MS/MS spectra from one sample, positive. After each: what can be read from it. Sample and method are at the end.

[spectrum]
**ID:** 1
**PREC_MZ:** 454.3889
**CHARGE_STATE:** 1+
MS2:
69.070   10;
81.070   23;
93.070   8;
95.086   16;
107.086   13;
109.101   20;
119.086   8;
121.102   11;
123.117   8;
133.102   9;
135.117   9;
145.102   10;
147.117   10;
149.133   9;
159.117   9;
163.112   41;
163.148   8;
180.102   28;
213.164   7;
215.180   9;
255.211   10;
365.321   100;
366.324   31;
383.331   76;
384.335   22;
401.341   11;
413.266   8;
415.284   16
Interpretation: Composition C27H52NO4+; not identified further. Likely class: Steroids and steroid derivatives. Confidence 0.99. RT = 300 s.
Annotated peaks: 69.070 = C5H9+ | 81.070 = C6H9+ | 93.070 = C7H9+ | 95.086 = C7H11+ | 107.086 = C8H11+ | 109.101 = C8H13+ | 119.086 = C9H11+ | 121.102 = C9H13+ | 123.117 = C9H15+ | 133.102 = C10H13+ | 135.117 = C10H15+ | 145.102 = C11H13+ | 147.117 = C11H15+ | 149.133 = C11H17+ | 159.117 = C12H15+ | 163.112 = C11H15O+ | 163.148 = C12H19+ | 180.102 = C10H14NO2+ | 213.164 = C16H21+ | 215.180 = C16H23+ | 365.321 = C27H41+ | 383.331 = C27H43O+ | 401.341 = C27H45O2+

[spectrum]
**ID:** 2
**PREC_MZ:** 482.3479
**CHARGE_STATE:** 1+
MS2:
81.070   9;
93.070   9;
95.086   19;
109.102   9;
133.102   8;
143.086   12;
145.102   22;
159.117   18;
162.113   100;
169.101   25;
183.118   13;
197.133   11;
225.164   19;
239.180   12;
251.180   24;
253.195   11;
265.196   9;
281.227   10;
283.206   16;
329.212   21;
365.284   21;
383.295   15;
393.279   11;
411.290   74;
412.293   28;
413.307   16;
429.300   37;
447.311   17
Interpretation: Composition C27H48NO6+; not identified further. Likely class: Steroids and steroid derivatives. Confidence 0.95. RT = 253 s.
Annotated peaks: 81.070 = C6H9+ | 93.070 = C7H9+ | 95.086 = C7H11+ | 109.102 = C8H13+ | 133.102 = C10H13+ | 143.086 = C11H11+ | 145.102 = C11H13+ | 159.117 = C12H15+ | 162.113 = C7H16NO3+ | 169.101 = C13H13+ | 183.118 = C14H15+ | 197.133 = C15H17+ | 225.164 = C17H21+ | 239.180 = C18H23+ | 251.180 = C19H23+ | 253.195 = C19H25+ | 265.196 = C20H25+ | 365.284 = C26H37O+ | 383.295 = C26H39O2+ | 393.279 = C27H37O2+ | 411.290 = C27H39O3+ | 429.300 = C27H41O4+ | 447.311 = C27H43O5+

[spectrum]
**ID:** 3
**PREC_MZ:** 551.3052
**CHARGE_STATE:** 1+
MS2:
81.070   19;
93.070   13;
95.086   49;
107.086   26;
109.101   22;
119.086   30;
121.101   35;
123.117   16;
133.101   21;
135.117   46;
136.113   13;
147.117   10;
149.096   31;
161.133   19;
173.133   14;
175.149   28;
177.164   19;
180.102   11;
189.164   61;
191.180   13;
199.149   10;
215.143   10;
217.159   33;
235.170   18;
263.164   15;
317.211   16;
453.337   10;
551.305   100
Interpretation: Likely formula C30H46O7S ([M+H]+, ion C30H47O7S+). Likely class: Prenol lipids. Confidence 0.93. RT = 289 s.
Annotated peaks: 81.070 = C6H9+ | 93.070 = C7H9+ | 95.086 = C7H11+ | 107.086 = C8H11+ | 109.101 = C8H13+ | 119.086 = C9H11+ | 121.101 = C9H13+ | 123.117 = C9H15+ | 133.101 = C10H13+ | 135.117 = C10H15+ | 147.117 = C11H15+ | 149.096 = C10H13O+ | 161.133 = C12H17+ | 173.133 = C13H17+ | 175.149 = C13H19+ | 177.164 = C13H21+ | 189.164 = C14H21+ | 191.180 = C14H23+ | 199.149 = C15H19+ | 215.143 = C15H19O+ | 217.159 = C15H21O+ | 235.170 = C15H23O2+ | 263.164 = C16H23O3+ | 317.211 = C20H29O3+ | 453.337 = C30H45O3+ | 551.305 = C30H47O7S+ (precursor)
Possible structures for C30H46O7S [M+H]+ (probability): CC1(C(=O)O)CCC2(C)CCC3(C)C(=CC(=O)C4C5(C)CCC(OS(=O)(=O)O)C(C)(C)C5CCC43C)C2C1 (in silico): 0.19 | other: 0.81

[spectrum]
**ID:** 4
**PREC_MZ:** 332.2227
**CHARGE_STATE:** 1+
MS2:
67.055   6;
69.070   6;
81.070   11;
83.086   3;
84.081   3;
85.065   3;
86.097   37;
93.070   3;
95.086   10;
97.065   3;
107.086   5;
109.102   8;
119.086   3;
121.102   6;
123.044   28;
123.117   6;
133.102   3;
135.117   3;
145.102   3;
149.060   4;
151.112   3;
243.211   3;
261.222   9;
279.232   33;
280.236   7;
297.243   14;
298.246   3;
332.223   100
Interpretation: Composition C20H30NO3+; not identified further. Confidence 0.99. RT = 277 s.
Annotated peaks: 67.055 = C5H7+ | 69.070 = C5H9+ | 81.070 = C6H9+ | 83.086 = C6H11+ | 84.081 = C5H10N+ | 85.065 = C5H9O+ | 86.097 = C5H12N+ | 93.070 = C7H9+ | 95.086 = C7H11+ | 97.065 = C6H9O+ | 107.086 = C8H11+ | 109.102 = C8H13+ | 119.086 = C9H11+ | 121.102 = C9H13+ | 123.044 = C7H7O2+ | 123.117 = C9H15+ | 133.102 = C10H13+ | 135.117 = C10H15+ | 145.102 = C11H13+ | 149.060 = C9H9O2+ | 151.112 = C10H15O+ | 243.211 = C18H27+ | 261.222 = C18H29O+ | 332.223 = C20H30NO3+ (precursor)

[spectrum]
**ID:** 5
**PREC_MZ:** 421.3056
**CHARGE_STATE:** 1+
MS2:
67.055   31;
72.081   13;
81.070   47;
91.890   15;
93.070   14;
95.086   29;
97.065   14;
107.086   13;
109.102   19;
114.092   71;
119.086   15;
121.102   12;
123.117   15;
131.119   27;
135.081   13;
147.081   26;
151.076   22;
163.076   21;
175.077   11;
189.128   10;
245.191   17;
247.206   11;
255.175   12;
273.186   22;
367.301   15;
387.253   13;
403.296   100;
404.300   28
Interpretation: Likely formula C24H40N2O4 ([M+H]+, ion C24H41N2O4+). Confidence 0.80. RT = 272 s.
Annotated peaks: 67.055 = C5H7+ | 72.081 = C4H10N+ | 81.070 = C6H9+ | 93.070 = C7H9+ | 95.086 = C7H11+ | 97.065 = C6H9O+ | 107.086 = C8H11+ | 109.102 = C8H13+ | 114.092 = C6H12NO+ | 119.086 = C9H11+ | 121.102 = C9H13+ | 123.117 = C9H15+ | 131.119 = C6H15N2O+ | 135.081 = C9H11O+ | 147.081 = C10H11O+ | 151.076 = C9H11O2+ | 163.076 = C10H11O2+ | 175.077 = C11H11O2+ | 189.128 = C13H17O+ | 245.191 = C17H25O+ | 247.206 = C17H27O+ | 273.186 = C18H25O2+ | 403.296 = C24H39N2O3+

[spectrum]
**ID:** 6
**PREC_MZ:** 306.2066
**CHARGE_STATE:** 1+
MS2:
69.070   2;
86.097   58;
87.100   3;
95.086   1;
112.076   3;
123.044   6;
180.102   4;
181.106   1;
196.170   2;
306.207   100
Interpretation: Likely formula C18H27NO3 ([M+H]+, ion C18H28NO3+). Likely class: Piperidines. Confidence 0.96. RT = 251 s.
Annotated peaks: 86.097 = C5H12N+ | 112.076 = C6H10NO+ | 123.044 = C7H7O2+ | 180.102 = C10H14NO2+ | 306.207 = C18H28NO3+ (precursor)
Possible structures for C18H27NO3 [M+H]+ (probability): O=C(CCCCCCc1ccc(O)c(O)c1)N1CCCCC1 (in silico): 0.23 | other: 0.77

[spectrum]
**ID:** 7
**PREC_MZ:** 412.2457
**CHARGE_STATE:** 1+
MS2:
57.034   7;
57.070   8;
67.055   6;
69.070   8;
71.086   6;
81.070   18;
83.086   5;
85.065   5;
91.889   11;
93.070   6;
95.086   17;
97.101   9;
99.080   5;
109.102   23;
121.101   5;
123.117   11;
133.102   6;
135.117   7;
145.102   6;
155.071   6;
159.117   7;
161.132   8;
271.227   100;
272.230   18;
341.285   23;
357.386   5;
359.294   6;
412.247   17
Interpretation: LPE 13:0, C18H38NO7P, [M+H]+; lysophosphatidylethanolamine by its class-specific fragments. RT = 262 s.
Annotated peaks: 57.034 = C3H5O+ | 57.070 = C4H9+ | 67.055 = C5H7+ | 69.070 = C5H9+ | 71.086 = C5H11+ | 81.070 = C6H9+ | 83.086 = C6H11+ | 85.065 = C5H9O+ | 93.070 = C7H9+ | 95.086 = C7H11+ | 97.101 = C7H13+ | 99.080 = C6H11O+ | 109.102 = C8H13+ | 121.101 = C9H13+ | 123.117 = C9H15+ | 133.102 = C10H13+ | 135.117 = C10H15+ | 145.102 = C11H13+ | 155.071 = C8H11O3+ | 159.117 = C12H15+ | 161.132 = C12H17+ | 271.227 = C16H31O3+ | 412.247 = C18H39NO7P+ (precursor)

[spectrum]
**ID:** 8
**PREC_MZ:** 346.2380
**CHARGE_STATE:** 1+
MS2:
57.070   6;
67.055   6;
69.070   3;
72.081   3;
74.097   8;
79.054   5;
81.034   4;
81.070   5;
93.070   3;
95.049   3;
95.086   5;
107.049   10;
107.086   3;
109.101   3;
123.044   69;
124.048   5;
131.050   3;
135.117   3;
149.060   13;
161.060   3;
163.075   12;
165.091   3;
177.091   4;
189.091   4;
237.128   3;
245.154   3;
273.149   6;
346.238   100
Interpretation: Likely formula C21H31NO3 ([M+H]+, ion C21H32NO3+). Likely class: Phenols. Confidence 0.95. RT = 290 s.
Annotated peaks: 57.070 = C4H9+ | 67.055 = C5H7+ | 69.070 = C5H9+ | 72.081 = C4H10N+ | 74.097 = C4H12N+ | 79.054 = C6H7+ | 81.034 = C5H5O+ | 81.070 = C6H9+ | 93.070 = C7H9+ | 95.049 = C6H7O+ | 95.086 = C7H11+ | 107.049 = C7H7O+ | 107.086 = C8H11+ | 109.101 = C8H13+ | 123.044 = C7H7O2+ | 131.050 = C9H7O+ | 135.117 = C10H15+ | 149.060 = C9H9O2+ | 161.060 = C10H9O2+ | 163.075 = C10H11O2+ | 177.091 = C11H13O2+ | 189.091 = C12H13O2+ | 245.154 = C16H21O2+ | 273.149 = C17H21O3+ | 346.238 = C21H32NO3+ (precursor)
Possible structures for C21H31NO3 [M+H]+ (probability): CC(C)CNC(=O)C=CC=CCCCCCCc1ccc(O)c(O)c1 (in silico): 0.21 | other: 0.79

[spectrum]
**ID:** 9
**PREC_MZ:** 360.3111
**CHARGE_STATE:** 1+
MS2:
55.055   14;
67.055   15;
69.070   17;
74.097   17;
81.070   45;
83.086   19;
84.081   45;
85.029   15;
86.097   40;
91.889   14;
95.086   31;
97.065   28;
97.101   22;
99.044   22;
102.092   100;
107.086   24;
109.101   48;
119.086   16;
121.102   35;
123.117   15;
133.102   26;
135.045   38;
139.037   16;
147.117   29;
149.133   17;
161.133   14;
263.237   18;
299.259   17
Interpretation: Ion formula probably C20H42NO4+. Confidence 0.62. RT = 276 s.
Annotated peaks: 55.055 = C4H7+ | 67.055 = C5H7+ | 69.070 = C5H9+ | 74.097 = C4H12N+ | 81.070 = C6H9+ | 83.086 = C6H11+ | 84.081 = C5H10N+ | 85.029 = C4H5O2+ | 86.097 = C5H12N+ | 95.086 = C7H11+ | 97.065 = C6H9O+ | 97.101 = C7H13+ | 99.044 = C5H7O2+ | 102.092 = C5H12NO+ | 107.086 = C8H11+ | 109.101 = C8H13+ | 119.086 = C9H11+ | 121.102 = C9H13+ | 123.117 = C9H15+ | 133.102 = C10H13+ | 147.117 = C11H15+ | 149.133 = C11H17+ | 161.133 = C12H17+ | 263.237 = C18H31O+ | 299.259 = C18H35O3+

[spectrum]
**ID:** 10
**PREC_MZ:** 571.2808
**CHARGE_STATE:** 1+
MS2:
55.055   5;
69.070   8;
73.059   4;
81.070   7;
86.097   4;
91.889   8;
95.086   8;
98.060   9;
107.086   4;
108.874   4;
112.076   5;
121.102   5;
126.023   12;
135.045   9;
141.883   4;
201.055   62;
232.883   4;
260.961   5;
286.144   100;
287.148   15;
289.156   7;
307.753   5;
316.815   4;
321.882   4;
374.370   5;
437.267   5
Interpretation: Composition C34H39N2O6+; not identified further. Likely class: Benzodioxoles. Confidence 1.00. RT = 277 s.
Annotated peaks: 55.055 = C4H7+ | 69.070 = C5H9+ | 81.070 = C6H9+ | 86.097 = C5H12N+ | 95.086 = C7H11+ | 98.060 = C5H8NO+ | 112.076 = C6H10NO+ | 121.102 = C9H13+ | 135.045 = C8H7O2+ | 201.055 = C12H9O3+ | 286.144 = C17H20NO3+ | 289.156 = C16H21N2O3+

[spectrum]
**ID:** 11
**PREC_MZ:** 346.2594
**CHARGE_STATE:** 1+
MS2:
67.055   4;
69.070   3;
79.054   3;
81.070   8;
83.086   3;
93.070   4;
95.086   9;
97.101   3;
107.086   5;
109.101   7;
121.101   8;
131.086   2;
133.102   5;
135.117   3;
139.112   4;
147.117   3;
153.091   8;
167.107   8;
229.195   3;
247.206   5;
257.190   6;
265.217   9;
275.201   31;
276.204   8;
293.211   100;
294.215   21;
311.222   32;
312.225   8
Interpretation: Likely formula C18H32O5 ([M+NH4]+, ion C18H36NO5+). Likely class: Fatty Acyls. Confidence 1.00. RT = 270 s.
Annotated peaks: 81.070 = C6H9+ | 93.070 = C7H9+ | 95.086 = C7H11+ | 107.086 = C8H11+ | 109.101 = C8H13+ | 121.101 = C9H13+ | 133.102 = C10H13+ | 153.091 = C9H13O2+ | 167.107 = C10H15O2+ | 247.206 = C17H27O+ | 257.190 = C18H25O+ | 265.217 = C17H29O2+ | 275.201 = C18H27O2+ | 293.211 = C18H29O3+ | 311.222 = C18H31O4+

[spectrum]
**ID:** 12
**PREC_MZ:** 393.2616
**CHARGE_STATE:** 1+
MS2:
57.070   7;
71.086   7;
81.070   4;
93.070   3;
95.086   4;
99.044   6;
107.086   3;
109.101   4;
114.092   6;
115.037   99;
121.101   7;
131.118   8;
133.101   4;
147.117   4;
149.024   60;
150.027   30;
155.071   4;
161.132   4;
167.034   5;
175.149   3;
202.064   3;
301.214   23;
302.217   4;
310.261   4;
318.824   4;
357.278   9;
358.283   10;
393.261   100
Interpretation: Likely formula C21H38O5 ([M+Na]+, ion C21H38NaO5+). Confidence 0.92. RT = 303 s.
Annotated peaks: 57.070 = C4H9+ | 71.086 = C5H11+ | 81.070 = C6H9+ | 95.086 = C7H11+ | 99.044 = C5H7O2+ | 109.101 = C8H13+ | 115.037 = C3H8NaO3+ | 121.101 = C9H13+ | 133.101 = C10H13+ | 155.071 = C8H11O3+ | 161.132 = C12H17+ | 301.214 = C18H30NaO2+ | 393.261 = C21H38NaO5+ (precursor)
Possible structures for C21H38O5 [M+Na]+ (probability): 2-(2,3-dihydroxypropoxy)octadeca-9,12-dienoic acid, CCCCCC=CCC=CCCCCCCC(OCC(O)CO)C(=O)O: 0.07 | 3-(2,3-dihydroxypropoxy)octadeca-9,12-dienoic acid, CCCCCC=CCC=CCCCCCC(CC(=O)O)OCC(O)CO: 0.04 | other: 0.89

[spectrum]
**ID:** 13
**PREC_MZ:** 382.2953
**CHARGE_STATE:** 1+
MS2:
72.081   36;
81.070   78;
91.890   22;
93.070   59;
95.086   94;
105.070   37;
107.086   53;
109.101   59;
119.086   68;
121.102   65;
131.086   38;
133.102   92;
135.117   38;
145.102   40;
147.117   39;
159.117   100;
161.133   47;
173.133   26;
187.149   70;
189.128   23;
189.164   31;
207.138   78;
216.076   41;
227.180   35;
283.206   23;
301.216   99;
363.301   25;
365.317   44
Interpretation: Ion formula probably C22H40NO4+. Confidence 0.80. RT = 255 s.
Annotated peaks: 81.070 = C6H9+ | 93.070 = C7H9+ | 95.086 = C7H11+ | 105.070 = C8H9+ | 107.086 = C8H11+ | 109.101 = C8H13+ | 119.086 = C9H11+ | 121.102 = C9H13+ | 131.086 = C10H11+ | 133.102 = C10H13+ | 135.117 = C10H15+ | 145.102 = C11H13+ | 147.117 = C11H15+ | 159.117 = C12H15+ | 161.133 = C12H17+ | 173.133 = C13H17+ | 187.149 = C14H19+ | 189.128 = C13H17O+ | 189.164 = C14H21+ | 207.138 = C13H19O2+ | 283.206 = C20H27O+ | 301.216 = C20H29O2+

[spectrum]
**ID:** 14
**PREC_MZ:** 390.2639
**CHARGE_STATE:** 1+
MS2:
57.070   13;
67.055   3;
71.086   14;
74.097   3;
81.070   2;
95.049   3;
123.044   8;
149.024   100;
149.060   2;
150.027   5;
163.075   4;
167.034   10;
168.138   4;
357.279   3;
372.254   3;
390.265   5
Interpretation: Composition C23H36NO4+; not identified further. Confidence 0.93. RT = 263 s.
Annotated peaks: 57.070 = C4H9+ | 71.086 = C5H11+ | 123.044 = C7H7O2+ | 149.024 = C8H5O3+ | 167.034 = C8H7O4+ | 168.138 = C10H18NO+ | 390.265 = C23H36NO4+ (precursor)

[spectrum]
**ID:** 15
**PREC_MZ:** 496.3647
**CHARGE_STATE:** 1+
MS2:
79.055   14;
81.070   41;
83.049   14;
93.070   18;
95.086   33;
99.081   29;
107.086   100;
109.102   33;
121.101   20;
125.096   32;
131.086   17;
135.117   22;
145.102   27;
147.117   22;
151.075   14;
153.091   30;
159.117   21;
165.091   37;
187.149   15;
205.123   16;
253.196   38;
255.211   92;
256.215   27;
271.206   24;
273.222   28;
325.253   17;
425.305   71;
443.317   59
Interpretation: Likely formula C28H46O6 ([M+NH4]+, ion C28H50NO6+). Likely class: Steroids and steroid derivatives. Confidence 0.96. RT = 263 s.
Annotated peaks: 79.055 = C6H7+ | 81.070 = C6H9+ | 83.049 = C5H7O+ | 93.070 = C7H9+ | 95.086 = C7H11+ | 99.081 = C6H11O+ | 107.086 = C8H11+ | 109.102 = C8H13+ | 121.101 = C9H13+ | 125.096 = C8H13O+ | 131.086 = C10H11+ | 135.117 = C10H15+ | 145.102 = C11H13+ | 147.117 = C11H15+ | 151.075 = C9H11O2+ | 153.091 = C9H13O2+ | 159.117 = C12H15+ | 165.091 = C10H13O2+ | 187.149 = C14H19+ | 205.123 = C13H17O2+ | 253.196 = C19H25+ | 255.211 = C19H27+ | 271.206 = C19H27O+ | 273.222 = C19H29O+ | 425.305 = C28H41O3+ | 443.317 = C28H43O4+

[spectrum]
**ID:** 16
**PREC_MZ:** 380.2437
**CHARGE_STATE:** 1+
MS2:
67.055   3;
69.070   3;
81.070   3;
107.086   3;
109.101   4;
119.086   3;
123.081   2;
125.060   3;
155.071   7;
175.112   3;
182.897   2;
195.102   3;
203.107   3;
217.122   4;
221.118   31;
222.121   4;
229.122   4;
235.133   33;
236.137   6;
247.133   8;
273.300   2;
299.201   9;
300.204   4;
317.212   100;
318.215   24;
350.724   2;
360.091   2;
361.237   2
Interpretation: Likely formula C21H30O5 ([M+NH4]+, ion C21H34NO5+). Likely class: Prenol lipids. Confidence 0.96. RT = 288 s.
Annotated peaks: 155.071 = C8H11O3+ | 221.118 = C13H17O3+ | 235.133 = C14H19O3+ | 247.133 = C15H19O3+ | 299.201 = C20H27O2+ | 317.212 = C20H29O3+

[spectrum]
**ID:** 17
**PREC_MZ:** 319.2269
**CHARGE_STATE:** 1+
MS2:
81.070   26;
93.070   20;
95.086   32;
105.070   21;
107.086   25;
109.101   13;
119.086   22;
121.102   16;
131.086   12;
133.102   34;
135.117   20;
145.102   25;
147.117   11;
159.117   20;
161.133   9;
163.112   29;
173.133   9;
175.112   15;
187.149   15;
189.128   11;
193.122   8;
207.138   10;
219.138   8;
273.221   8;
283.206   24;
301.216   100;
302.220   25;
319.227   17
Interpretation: Composition C20H31O3+; not identified further. Confidence 1.00. RT = 253 s.
Annotated peaks: 81.070 = C6H9+ | 93.070 = C7H9+ | 95.086 = C7H11+ | 105.070 = C8H9+ | 107.086 = C8H11+ | 109.101 = C8H13+ | 119.086 = C9H11+ | 121.102 = C9H13+ | 131.086 = C10H11+ | 133.102 = C10H13+ | 135.117 = C10H15+ | 145.102 = C11H13+ | 147.117 = C11H15+ | 159.117 = C12H15+ | 161.133 = C12H17+ | 163.112 = C11H15O+ | 173.133 = C13H17+ | 175.112 = C12H15O+ | 187.149 = C14H19+ | 189.128 = C13H17O+ | 193.122 = C12H17O2+ | 207.138 = C13H19O2+ | 219.138 = C14H19O2+ | 283.206 = C20H27O+ | 301.216 = C20H29O2+ | 319.227 = C20H31O3+ (precursor)

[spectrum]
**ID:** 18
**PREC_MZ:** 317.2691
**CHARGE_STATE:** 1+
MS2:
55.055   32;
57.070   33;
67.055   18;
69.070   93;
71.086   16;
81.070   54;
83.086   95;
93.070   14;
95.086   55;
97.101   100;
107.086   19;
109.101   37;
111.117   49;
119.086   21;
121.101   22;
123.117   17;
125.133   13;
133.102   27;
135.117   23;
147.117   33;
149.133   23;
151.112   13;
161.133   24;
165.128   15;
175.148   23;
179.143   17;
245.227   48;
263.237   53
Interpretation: Likely formula C18H36O4 ([M+H]+, ion C18H37O4+). Likely class: Fatty Acyls. Confidence 0.97. RT = 278 s.
Annotated peaks: 55.055 = C4H7+ | 57.070 = C4H9+ | 67.055 = C5H7+ | 69.070 = C5H9+ | 71.086 = C5H11+ | 81.070 = C6H9+ | 83.086 = C6H11+ | 93.070 = C7H9+ | 95.086 = C7H11+ | 97.101 = C7H13+ | 107.086 = C8H11+ | 109.101 = C8H13+ | 111.117 = C8H15+ | 119.086 = C9H11+ | 121.101 = C9H13+ | 123.117 = C9H15+ | 125.133 = C9H17+ | 133.102 = C10H13+ | 135.117 = C10H15+ | 147.117 = C11H15+ | 149.133 = C11H17+ | 151.112 = C10H15O+ | 161.133 = C12H17+ | 165.128 = C11H17O+ | 245.227 = C18H29+ | 263.237 = C18H31O+

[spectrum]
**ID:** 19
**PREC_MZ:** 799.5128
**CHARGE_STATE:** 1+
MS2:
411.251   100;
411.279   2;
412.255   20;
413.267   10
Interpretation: Composition C48H72NaO8+; not identified further. Likely class: Steroids and steroid derivatives. Confidence 1.00. RT = 289 s.
Annotated peaks: 411.251 = C24H36NaO4+ | 413.267 = C24H38NaO4+

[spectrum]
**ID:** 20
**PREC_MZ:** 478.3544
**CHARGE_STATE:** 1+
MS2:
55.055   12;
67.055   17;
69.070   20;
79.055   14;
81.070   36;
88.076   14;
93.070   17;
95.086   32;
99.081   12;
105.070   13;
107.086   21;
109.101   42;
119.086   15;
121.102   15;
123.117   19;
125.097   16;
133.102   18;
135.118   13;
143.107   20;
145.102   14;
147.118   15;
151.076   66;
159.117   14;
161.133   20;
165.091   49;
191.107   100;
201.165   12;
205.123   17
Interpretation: Likely formula C28H44O5 ([M+NH4]+, ion C28H48NO5+). Likely class: Prenol lipids. Confidence 0.95. RT = 282 s.
Annotated peaks: 55.055 = C4H7+ | 67.055 = C5H7+ | 69.070 = C5H9+ | 79.055 = C6H7+ | 81.070 = C6H9+ | 93.070 = C7H9+ | 95.086 = C7H11+ | 99.081 = C6H11O+ | 105.070 = C8H9+ | 107.086 = C8H11+ | 109.101 = C8H13+ | 119.086 = C9H11+ | 121.102 = C9H13+ | 123.117 = C9H15+ | 125.097 = C8H13O+ | 133.102 = C10H13+ | 135.118 = C10H15+ | 143.107 = C8H15O2+ | 145.102 = C11H13+ | 147.118 = C11H15+ | 151.076 = C9H11O2+ | 159.117 = C12H15+ | 161.133 = C12H17+ | 165.091 = C10H13O2+ | 191.107 = C12H15O2+ | 201.165 = C15H21+ | 205.123 = C13H17O2+

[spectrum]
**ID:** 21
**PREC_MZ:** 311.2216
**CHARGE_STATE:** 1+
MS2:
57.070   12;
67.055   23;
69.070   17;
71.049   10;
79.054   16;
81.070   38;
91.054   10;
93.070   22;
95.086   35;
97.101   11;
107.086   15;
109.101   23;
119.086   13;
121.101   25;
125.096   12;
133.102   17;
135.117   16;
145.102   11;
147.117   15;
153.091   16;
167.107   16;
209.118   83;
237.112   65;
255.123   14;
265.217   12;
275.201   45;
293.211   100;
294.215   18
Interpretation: Composition C18H31O4+; not identified further. Confidence 1.00. RT = 271 s.
Annotated peaks: 57.070 = C4H9+ | 67.055 = C5H7+ | 69.070 = C5H9+ | 71.049 = C4H7O+ | 79.054 = C6H7+ | 81.070 = C6H9+ | 91.054 = C7H7+ | 93.070 = C7H9+ | 95.086 = C7H11+ | 97.101 = C7H13+ | 107.086 = C8H11+ | 109.101 = C8H13+ | 119.086 = C9H11+ | 121.101 = C9H13+ | 125.096 = C8H13O+ | 133.102 = C10H13+ | 135.117 = C10H15+ | 145.102 = C11H13+ | 147.117 = C11H15+ | 153.091 = C9H13O2+ | 167.107 = C10H15O2+ | 209.118 = C12H17O3+ | 265.217 = C17H29O2+ | 275.201 = C18H27O2+ | 293.211 = C18H29O3+

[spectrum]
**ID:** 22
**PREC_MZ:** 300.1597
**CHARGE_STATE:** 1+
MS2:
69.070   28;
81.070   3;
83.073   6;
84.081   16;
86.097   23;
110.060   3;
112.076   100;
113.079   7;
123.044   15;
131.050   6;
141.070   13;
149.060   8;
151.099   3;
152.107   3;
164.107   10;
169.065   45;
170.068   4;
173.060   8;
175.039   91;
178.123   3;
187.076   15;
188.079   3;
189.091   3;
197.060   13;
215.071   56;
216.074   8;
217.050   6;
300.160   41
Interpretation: Likely formula C18H21NO3 ([M+H]+, ion C18H22NO3+). Confidence 0.91. RT = 252 s.
Annotated peaks: 69.070 = C5H9+ | 84.081 = C5H10N+ | 86.097 = C5H12N+ | 112.076 = C6H10NO+ | 123.044 = C7H7O2+ | 131.050 = C9H7O+ | 141.070 = C11H9+ | 149.060 = C9H9O2+ | 164.107 = C10H14NO+ | 169.065 = C12H9O+ | 173.060 = C11H9O2+ | 175.039 = C10H7O3+ | 187.076 = C12H11O2+ | 197.060 = C13H9O2+ | 215.071 = C13H11O3+ | 300.160 = C18H22NO3+ (precursor)
Possible structures for C18H21NO3 [M+H]+ (probability): O=C(C=CC=CC=Cc1ccc(O)c(O)c1)N1CCCCC1: 0.45 | CC(C=CC(=O)N1CCCCC1)=Cc1ccc2c(c1)OCO2: 0.04 | O=C(CC=CC=Cc1ccc2c(c1)OCO2)N1CCCCC1: 0.03 | other: 0.48

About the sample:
Organism: Homo sapiens
MS platform: Q Exactive
Preparation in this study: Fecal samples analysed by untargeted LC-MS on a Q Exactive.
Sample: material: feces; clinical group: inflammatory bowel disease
Project: IBD Stool Samples Metabolomics
